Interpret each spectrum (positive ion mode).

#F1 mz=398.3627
Peak: 83.086 / 15.1 <C6H11+>
Peak: 95.086 / 31.6 <C7H11+>
Peak: 97.101 / 16.7 <C7H13+>
Peak: 109.101 / 63.8 <C8H13+>
Peak: 111.080 / 14.2 <C7H11O+>
Peak: 121.101 / 17.6 <C9H13+>
Peak: 123.117 / 34.2 <C9H15+>
Peak: 137.096 / 15.1 <C9H13O+>
Peak: 137.133 / 14.2 <C10H17+>
Peak: 151.148 / 30.6 <C11H19+>
Peak: 163.148 / 15.0 <C12H19+>
Peak: 345.316 / 19.2 <C24H41O+ loss of 2 H2O + NH3>
Peak: 363.326 / 100.0 <C24H43O2+ loss of H2O + NH3>
Peak: 381.336 / 32.6 <C24H45O3+ loss of NH3>
-> Ion C24H48NO3+, likely [M+NH4]+ of C24H44O3; structure open. Estimated probability 0.97. RT 11.2 min.

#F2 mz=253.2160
Peak: 81.070 / 68.9 <C6H9+>
Peak: 83.086 / 24.9 <C6H11+>
Peak: 95.085 / 100.0 <C7H11+>
Peak: 97.101 / 21.3 <C7H13+>
Peak: 109.101 / 69.4 <C8H13+>
Peak: 111.117 / 17.5 <C8H15+>
Peak: 121.101 / 19.8 <C9H13+>
Peak: 123.117 / 33.0 <C9H15+>
Peak: 133.101 / 13.5 <C10H13+>
Peak: 135.117 / 15.9 <C10H15+>
Peak: 137.132 / 15.8 <C10H17+>
Peak: 207.211 / 26.6
Peak: 217.195 / 40.4 <C16H25+ loss of 2 H2O>
Peak: 235.206 / 34.0 <C16H27O+ loss of H2O>
-> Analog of FA 20:2; mass difference -56.0626, -C4H8. Formula C16H28O2, [M+H]+. Suggests C4H8 fewer (shorter chain). RT 10.6 min.

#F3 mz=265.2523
Peak: 81.070 / 35.6 <C6H9+>
Peak: 83.086 / 36.4 <C6H11+>
Peak: 95.086 / 53.8 <C7H11+>
Peak: 97.101 / 39.5 <C7H13+>
Peak: 107.086 / 18.6 <C8H11+>
Peak: 109.101 / 30.2 <C8H13+>
Peak: 111.117 / 17.3 <C8H15+>
Peak: 121.101 / 32.3 <C9H13+>
Peak: 123.117 / 14.5 <C9H15+>
Peak: 135.117 / 31.0 <C10H15+>
Peak: 149.132 / 24.9 <C11H17+>
Peak: 163.148 / 14.3 <C12H19+>
Peak: 247.242 / 41.5 <C18H31+ loss of H2O>
Peak: 265.253 / 100.0 <C18H33O+ (precursor)>
-> The ion is C18H33O+. Class: Fatty Acyls. Estimated probability 1.00. RT 10.7 min.

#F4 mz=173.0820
Peak: 90.977 / 4.8
Peak: 91.029 / 60.5 <C5H3N2+ loss of C4H6N2>
Peak: 105.045 / 13.0 <C6H5N2+ loss of C3H4N2>
Peak: 121.063 / 3.8
Peak: 132.056 / 90.8 <C7H6N3+ loss of C2H3N>
Peak: 133.063 / 7.5
Peak: 146.071 / 13.8 <C8H8N3+ loss of HCN>
Peak: 150.066 / 18.1
Peak: 173.082 / 100.0 <C9H9N4+ (precursor)>
-> The ion is C9H9N4+. Estimated probability 0.96. RT 12.0 min.

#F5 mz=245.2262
Peak: 81.070 / 67.7 <C6H9+>
Peak: 93.070 / 37.4 <C7H9+>
Peak: 95.086 / 47.3 <C7H11+>
Peak: 105.070 / 31.2 <C8H9+>
Peak: 107.086 / 36.8 <C8H11+>
Peak: 109.101 / 100.0 <C8H13+>
Peak: 119.086 / 29.7 <C9H11+>
Peak: 121.101 / 37.0 <C9H13+>
Peak: 123.117 / 38.7 <C9H15+>
Peak: 135.117 / 38.9 <C10H15+>
Peak: 137.133 / 37.0 <C10H17+>
Peak: 162.907 / 57.5
Peak: 175.148 / 37.4 <C13H19+ loss of C5H10>
Peak: 245.227 / 96.5 <C18H29+ (precursor)>
-> The ion is C18H29+. Estimated probability 1.00. RT 10.8 min.

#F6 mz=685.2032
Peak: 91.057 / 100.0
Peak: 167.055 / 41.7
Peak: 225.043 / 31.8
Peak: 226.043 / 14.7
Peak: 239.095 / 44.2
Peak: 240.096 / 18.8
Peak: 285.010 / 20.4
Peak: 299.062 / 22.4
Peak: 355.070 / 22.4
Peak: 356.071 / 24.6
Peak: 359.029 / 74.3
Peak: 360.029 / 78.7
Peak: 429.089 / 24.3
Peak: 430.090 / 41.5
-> Not annotated. RT 11.2 min.

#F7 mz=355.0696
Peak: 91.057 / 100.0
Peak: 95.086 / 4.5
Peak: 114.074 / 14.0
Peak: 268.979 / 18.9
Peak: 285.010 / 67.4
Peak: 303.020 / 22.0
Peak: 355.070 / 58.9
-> Not annotated. RT 11.0 min.

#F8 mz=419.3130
Peak: 81.070 / 1.9 <C6H9+>
Peak: 93.070 / 1.6 <C7H9+>
Peak: 95.086 / 3.2 <C7H11+>
Peak: 107.085 / 1.6 <C8H11+>
Peak: 111.006 / 2.2 <C3H4NaO3+>
Peak: 121.102 / 1.3 <C9H13+>
Peak: 139.037 / 1.2 <C5H8NaO3+>
Peak: 149.023 / 2.0
Peak: 149.133 / 1.4 <C11H17+>
Peak: 159.117 / 2.2 <C12H15+>
Peak: 331.298 / 14.9 <C21H40NaO+ loss of C3H4O3>
Peak: 357.314 / 5.1 <C23H42NaO+ loss of CH2O3>
Peak: 401.303 / 15.9 <C24H42NaO3+ loss of H2O>
Peak: 419.315 / 100.0 <C24H44NaO4+ (precursor)>
-> Ion C24H44NaO4+, likely [M+Na]+ of C24H44O4; structure open. Estimated probability 0.94. RT 10.9 min.

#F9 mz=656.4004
Peak: 81.070 / 10.4 <C6H9+>
Peak: 95.086 / 10.6 <C7H11+>
Peak: 135.080 / 13.8 <C9H11O+>
Peak: 139.076 / 8.8 <C8H11O2+>
Peak: 145.101 / 8.6 <C11H13+>
Peak: 153.091 / 8.8 <C9H13O2+>
Peak: 163.076 / 8.1 <C10H11O2+>
Peak: 191.107 / 9.3 <C12H15O2+>
Peak: 413.233 / 10.4
Peak: 431.242 / 8.9
Peak: 549.323 / 11.0
Peak: 567.332 / 33.3 <C34H47O7+ loss of H11NO4>
Peak: 585.342 / 89.6 <C34H49O8+ loss of H9NO3>
Peak: 603.353 / 100.0 <C34H51O9+ loss of 2 H2O + NH3>
-> Ion C34H58NO11+, likely [M+NH4]+ of C34H54O11; structure open. Estimated probability 0.93. RT 11.7 min.

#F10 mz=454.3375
Peak: 85.101 / 20.9 <C6H13+>
Peak: 89.060 / 100.0 <C4H9O2+>
Peak: 95.086 / 10.0 <C7H11+>
Peak: 117.091 / 10.5 <C6H13O2+>
Peak: 121.102 / 7.5 <C9H13+>
Peak: 133.086 / 47.9 <C6H13O3+>
Peak: 145.100 / 9.1 <C11H13+>
Peak: 177.111 / 12.1
Peak: 215.200 / 9.7 <C13H27O2+>
Peak: 235.977 / 7.8
Peak: 283.176 / 29.3 <C12H27O7+>
Peak: 409.316 / 14.7 <C21H45O7+ loss of CH3NO>
Peak: 413.265 / 8.6
Peak: 449.821 / 7.8
-> Ion C22H48NO8+, likely [M+NH4]+ of C22H44O8; structure open. Class: Carboxylic acids and derivatives. Estimated probability 0.93. RT 10.5 min.
Ranked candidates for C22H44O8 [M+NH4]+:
  CCCCCCCCCOCCOCCOCCOCCOCCOCCOC=O (in silico): 14%
  other: 86%

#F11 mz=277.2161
Peak: 79.054 / 15.3 <C6H7+>
Peak: 81.070 / 43.3 <C6H9+>
Peak: 93.070 / 34.5 <C7H9+>
Peak: 95.086 / 47.0 <C7H11+>
Peak: 107.086 / 24.5 <C8H11+>
Peak: 109.101 / 34.4 <C8H13+>
Peak: 121.101 / 41.4 <C9H13+>
Peak: 123.117 / 15.3 <C9H15+>
Peak: 135.117 / 30.0 <C10H15+>
Peak: 147.117 / 16.9 <C11H15+>
Peak: 149.132 / 29.1 <C11H17+>
Peak: 163.148 / 22.7 <C12H19+>
Peak: 235.170 / 20.6 <C15H23O2+ loss of C3H6>
Peak: 277.216 / 100.0 <C18H29O2+ (precursor)>
-> The ion is C18H29O2+. Estimated probability 1.00. RT 10.8 min.

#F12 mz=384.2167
Peak: 81.070 / 18.7 <C6H9+>
Peak: 95.085 / 23.5 <C7H11+>
Peak: 109.101 / 25.3 <C8H13+>
Peak: 121.101 / 15.9 <C9H13+>
Peak: 123.117 / 14.3 <C9H15+>
Peak: 137.132 / 15.8 <C10H17+>
Peak: 177.091 / 14.8 <C11H13O2+>
Peak: 214.085 / 14.0 <C13H12NO2+>
Peak: 242.081 / 17.5 <C14H12NO3+>
Peak: 322.216 / 18.1 <C22H28NO+ loss of CH2O3>
Peak: 340.227 / 25.6 <C22H30NO2+ loss of CO2>
Peak: 348.197 / 17.1 <C23H26NO2+ loss of 2 H2O>
Peak: 366.208 / 34.8 <C23H28NO3+ loss of H2O>
Peak: 384.217 / 100.0 <C23H30NO4+ (precursor)>
-> The ion is C23H30NO4+. Estimated probability 0.94. RT 10.6 min.

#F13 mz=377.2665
Peak: 81.070 / 5.7 <C6H9+>
Peak: 85.065 / 7.6 <C5H9O+>
Peak: 89.059 / 6.9
Peak: 95.085 / 12.5 <C7H11+>
Peak: 97.101 / 4.2 <C7H13+>
Peak: 109.101 / 6.8 <C8H13+>
Peak: 113.096 / 11.8 <C7H13O+>
Peak: 119.086 / 6.1 <C9H11+>
Peak: 121.101 / 5.1 <C9H13+>
Peak: 123.080 / 12.7 <C8H11O+>
Peak: 135.117 / 4.4 <C10H15+>
Peak: 177.127 / 4.9 <C12H17O+>
Peak: 345.241 / 4.8 <C20H34NaO3+ loss of CH4O>
Peak: 377.266 / 100.0 <C21H38NaO4+ (precursor)>
-> The ion is C21H38NaO4+. Another ion of the same compound would help confirm this. Estimated probability 0.92. RT 10.9 min.

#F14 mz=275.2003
Peak: 81.070 / 19.6 <C6H9+>
Peak: 93.070 / 21.2 <C7H9+>
Peak: 95.085 / 17.4 <C7H11+>
Peak: 107.085 / 15.4 <C8H11+>
Peak: 109.101 / 15.0 <C8H13+>
Peak: 119.086 / 22.6 <C9H11+>
Peak: 121.101 / 19.2 <C9H13+>
Peak: 131.086 / 16.6 <C10H11+>
Peak: 133.101 / 21.1 <C10H13+>
Peak: 145.101 / 17.1 <C11H13+>
Peak: 147.117 / 15.7 <C11H15+>
Peak: 215.180 / 68.8 <C16H23+ loss of C2H4O2>
Peak: 257.190 / 26.3 <C18H25O+ loss of H2O>
Peak: 275.201 / 100.0 <C18H27O2+ (precursor)>
-> The ion is C18H27O2+. Estimated probability 1.00. RT 10.6 min.

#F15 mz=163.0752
Peak: 105.034 / 100.0 <C7H5O+ loss of C3H6O>
Peak: 122.071 / 8.9
Peak: 163.076 / 27.2 <C10H11O2+ (precursor)>
-> The ion is C10H11O2+. Estimated probability 1.00. RT 10.5 min.
Ranked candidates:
  Allyl benzoate, C=CCOC(=O)c1ccccc1 as [M+H]+: 20%
  Benzoylacetone, CC(=O)CC(=O)c1ccccc1 as [M+H]+: 11%
  3-hydroxypropyl benzoate, O=C(OCCCO)c1ccccc1 as [M+H-H2O]+: 6%
  other: 63%

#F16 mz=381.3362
Peak: 83.086 / 20.8 <C6H11+>
Peak: 95.086 / 53.2 <C7H11+>
Peak: 97.101 / 21.2 <C7H13+>
Peak: 109.101 / 100.0 <C8H13+>
Peak: 111.081 / 21.7 <C7H11O+>
Peak: 121.101 / 29.7 <C9H13+>
Peak: 123.117 / 47.2 <C9H15+>
Peak: 135.117 / 20.9 <C10H15+>
Peak: 137.096 / 22.9 <C9H13O+>
Peak: 137.133 / 27.8 <C10H17+>
Peak: 151.148 / 30.9 <C11H19+>
Peak: 163.148 / 20.1 <C12H19+>
Peak: 345.316 / 24.8 <C24H41O+ loss of 2 H2O>
Peak: 363.326 / 82.0 <C24H43O2+ loss of H2O>
-> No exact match. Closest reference: FA 22:1 ([M+H]+ 339.3258), shifted by +42.0106 (+C2H2O). So [M+H]+ of C24H44O3. The link is tentative. RT 11.2 min.

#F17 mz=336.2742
Peak: 83.085 / 5.0 <C6H11+>
Peak: 85.101 / 33.7 <C6H13+>
Peak: 89.060 / 94.0
Peak: 133.086 / 30.7
Peak: 151.096 / 100.0 <C6H15O4+>
Peak: 161.081 / 7.0 <C7H13O4+>
Peak: 179.092 / 19.3 <C7H15O5+>
Peak: 291.252 / 22.1 <C16H35O4+ loss of CH3NO>
Peak: 319.249 / 7.2 <C17H35O5+ loss of NH3>
-> Ion C17H38NO5+, likely [M+NH4]+ of C17H34O5; structure open. Class: Carboxylic acids and derivatives. Estimated probability 0.99. RT 10.8 min.
Ranked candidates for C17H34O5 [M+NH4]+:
  CCCCCCCCCCOCCOCCOCCOC=O (in silico): 17%
  other: 83%

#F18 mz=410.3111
Peak: 85.101 / 22.1 <C6H13+>
Peak: 89.060 / 100.0 <C4H9O2+>
Peak: 133.086 / 60.9 <C6H13O3+>
Peak: 177.112 / 13.5 <C8H17O4+>
Peak: 215.200 / 9.9 <C13H27O2+>
Peak: 225.062 / 4.2
Peak: 239.149 / 35.4 <C10H23O6+>
Peak: 259.226 / 4.9 <C15H31O3+>
Peak: 365.290 / 47.5 <C19H41O6+ loss of CH3NO>
-> Ion C20H44NO7+, likely [M+NH4]+ of C20H40O7; structure open. Class: Carboxylic acids and derivatives. Estimated probability 0.91. RT 10.5 min.
Ranked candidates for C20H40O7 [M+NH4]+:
  CCCCCCCCCOCCOCCOCCOCCOCCOC=O (in silico): 14%
  other: 86%

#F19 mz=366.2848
Peak: 85.065 / 4.6 <C5H9O+>
Peak: 85.101 / 22.8 <C6H13+>
Peak: 89.060 / 100.0 <C4H9O2+>
Peak: 107.070 / 7.4 <C4H11O3+>
Peak: 133.086 / 44.0 <C6H13O3+>
Peak: 151.096 / 7.0 <C6H15O4+>
Peak: 177.112 / 10.8 <C8H17O4+>
Peak: 195.123 / 65.1 <C8H19O5+>
Peak: 215.201 / 5.6 <C13H27O2+>
Peak: 321.263 / 52.4 <C17H37O5+ loss of CH3NO>
Peak: 325.145 / 4.4
Peak: 325.210 / 5.6
-> Ion C18H40NO6+, likely [M+NH4]+ of C18H36O6; structure open. Class: Carboxylic acids and derivatives. Estimated probability 0.97. RT 10.6 min.

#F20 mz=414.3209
Peak: 81.070 / 4.7 <C6H9+>
Peak: 84.044 / 43.6 <C4H6NO+>
Peak: 95.086 / 6.1 <C7H11+>
Peak: 102.055 / 26.4 <C4H8NO2+>
Peak: 109.101 / 6.6 <C8H13+>
Peak: 130.050 / 96.1 <C5H8NO3+>
Peak: 148.060 / 100.0 <C5H10NO4+>
-> C23H43NO5, seen as [M+H]+. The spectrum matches Glu-C18:0, CCCCCCCCCCCCCCCCCC(=O)NC(CCC(=O)O)C(=O)O (MSI level 2). Branching and double-bond position are not determined by this spectrum. RT 11.1 min.

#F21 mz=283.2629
Peak: 81.070 / 79.5 <C6H9+>
Peak: 83.086 / 100.0 <C6H11+>
Peak: 85.101 / 52.6 <C6H13+>
Peak: 93.070 / 58.6 <C7H9+>
Peak: 95.086 / 89.0 <C7H11+>
Peak: 97.065 / 43.9 <C6H9O+>
Peak: 97.101 / 83.9 <C7H13+>
Peak: 107.086 / 63.7 <C8H11+>
Peak: 109.101 / 55.5 <C8H13+>
Peak: 121.101 / 87.4 <C9H13+>
Peak: 135.117 / 91.2 <C10H15+>
Peak: 149.132 / 75.8 <C11H17+>
Peak: 163.148 / 54.8
Peak: 247.242 / 74.4 <C18H31+ loss of 2 H2O>
-> The ion is C18H35O2+. Estimated probability 1.00. RT 10.6 min.

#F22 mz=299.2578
Peak: 81.070 / 69.1 <C6H9+>
Peak: 83.086 / 71.3 <C6H11+>
Peak: 95.086 / 100.0 <C7H11+>
Peak: 97.101 / 62.2 <C7H13+>
Peak: 109.101 / 70.6 <C8H13+>
Peak: 111.117 / 24.5 <C8H15+>
Peak: 121.101 / 14.9 <C9H13+>
Peak: 123.117 / 34.3 <C9H15+>
Peak: 137.132 / 14.1 <C10H17+>
Peak: 149.132 / 17.8 <C11H17+>
Peak: 163.148 / 13.5 <C12H19+>
Peak: 245.226 / 14.3 <C18H29+ loss of 3 H2O>
Peak: 263.237 / 28.3 <C18H31O+ loss of 2 H2O>
Peak: 299.258 / 25.9 <C18H35O3+ (precursor)>
-> The ion is C18H35O3+. Estimated probability 1.00. RT 10.7 min.

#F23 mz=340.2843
Peak: 81.070 / 11.4 <C6H9+>
Peak: 83.086 / 14.7 <C6H11+>
Peak: 95.086 / 12.0 <C7H11+>
Peak: 97.101 / 13.0 <C7H13+>
Peak: 109.101 / 9.8 <C8H13+>
Peak: 114.128 / 5.3 <C7H16N+>
Peak: 123.117 / 7.6 <C9H15+>
Peak: 161.133 / 4.6 <C12H17+>
Peak: 263.238 / 5.5 <C18H31O+ loss of C2H7NO2>
Peak: 280.264 / 11.8 <C18H34NO+ loss of C2H4O2>
Peak: 282.316 / 8.8
Peak: 298.274 / 29.2 <C18H36NO2+ loss of C2H2O>
Peak: 322.277 / 9.5
Peak: 340.285 / 100.0 <C20H38NO3+ (precursor)>
-> The ion is C20H38NO3+. Estimated probability 1.00. RT 10.8 min.

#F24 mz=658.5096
Peak: 85.101 / 15.8 <C6H13+>
Peak: 87.044 / 8.5 <C4H7O2+>
Peak: 89.060 / 100.0 <C4H9O2+>
Peak: 117.091 / 6.9 <C6H13O2+>
Peak: 133.086 / 54.6 <C6H13O3+>
Peak: 177.112 / 16.9 <C8H17O4+>
Peak: 271.264 / 4.5 <C17H35O2+>
Peak: 641.483 / 4.6 <C33H69O11+ loss of NH3>
-> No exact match. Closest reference: Polidocanol, CCCCCCCCCCCCOCCOCCOCCOCCOCCOCCOCCOCCOCCO ([M+NH4]+ 600.4681), shifted by +58.0419 (+C3H6O). So [M+NH4]+ of C33H68O11. The formula is firmer than the structure. RT 11.1 min.

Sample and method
Source given for the study: environmental samples
Mass spectrometer: Q Exactive
Sample: method: C18 reverse phase, Q Exactive, positive ESI; extract: solid phase extraction (PPL), methanol; setting: oxycline; material: dissolved organic matter from seawater (PPL extract)
Dataset: Lab ETNP 2017 and 2018
Keywords: DOM, marine metabolomes
MassIVE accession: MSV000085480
